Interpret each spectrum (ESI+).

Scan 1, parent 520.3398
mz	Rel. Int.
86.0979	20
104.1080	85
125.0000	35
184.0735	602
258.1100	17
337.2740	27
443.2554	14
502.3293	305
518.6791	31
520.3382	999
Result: Level 3: LPC 18:2 | C26H50NO7P | [M+H]+. The chain is known only by its carbons and double bonds. tR 1.4 min.
Peak assignments: m/z 104.1080 C5H14NO+; m/z 125.0000 C2H6O4P+; m/z 184.0735 C5H15NO4P+; m/z 337.2740 C21H37O3+; m/z 502.3293 C26H49NO6P+ (H2O lost); m/z 520.3382 C26H51NO7P+ (precursor)

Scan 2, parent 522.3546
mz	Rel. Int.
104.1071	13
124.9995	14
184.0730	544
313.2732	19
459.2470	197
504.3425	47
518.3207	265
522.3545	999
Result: Fragments are those of a lysophosphatidylcholine. Mass fits LPC 18:1, C26H52NO7P, as [M+H]+. tR 1.7 min.
Peak assignments: m/z 184.0730 C5H15NO4P+; m/z 504.3425 C26H51NO6P+ (H2O lost); m/z 522.3545 C26H53NO7P+ (precursor)

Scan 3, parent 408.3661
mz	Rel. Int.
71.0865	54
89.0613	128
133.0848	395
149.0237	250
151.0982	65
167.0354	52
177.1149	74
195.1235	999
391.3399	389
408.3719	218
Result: C22H50NO5+; most likely C22H46O5 as [M+NH4]+. No structure assigned. Confidence 0.96. tR 2.5 min.
Possible structures for C22H46O5 [M+NH4]+ (probability): 2-[2-[2-(2-tetradecoxyethoxy)ethoxy]ethoxy]ethanol, CCCCCCCCCCCCCCOCCOCCOCCOCCO (0.50); none of these (0.50)
Peak assignments: m/z 71.0865 C5H11+; m/z 195.1235 C8H19O5+; m/z 391.3399 C22H47O5+ (NH3 lost); m/z 408.3719 C22H50NO5+ (precursor)

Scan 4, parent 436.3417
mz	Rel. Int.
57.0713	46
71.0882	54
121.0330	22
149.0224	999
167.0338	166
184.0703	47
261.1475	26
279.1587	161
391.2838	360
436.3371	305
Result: C26H46NO4+; most likely C26H42O4 as [M+NH4]+. No structure assigned. Confidence 0.94. tR 3.4 min.
Peak assignments: m/z 149.0224 C8H5O3+; m/z 167.0338 C8H7O4+; m/z 279.1587 C16H23O4+; m/z 391.2838 C24H39O4+ (C2H7N lost); m/z 436.3371 C26H46NO4+ (precursor)

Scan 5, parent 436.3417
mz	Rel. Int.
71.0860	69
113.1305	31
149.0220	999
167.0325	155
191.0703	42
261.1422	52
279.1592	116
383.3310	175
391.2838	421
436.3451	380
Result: C26H46NO4+; most likely C26H42O4 as [M+NH4]+. No structure assigned. Confidence 0.93. tR 3.6 min.
Peak assignments: m/z 71.0860 C5H11+; m/z 149.0220 C8H5O3+; m/z 167.0325 C8H7O4+; m/z 191.0703 C11H11O3+; m/z 279.1592 C16H23O4+; m/z 391.2838 C24H39O4+ (C2H7N lost); m/z 436.3451 C26H46NO4+ (precursor)

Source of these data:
Organism: Homo sapiens
Material: plasma
Title: Metabolomics Workbench ST000668 - GNPS - Diet manipulation on the lipidome
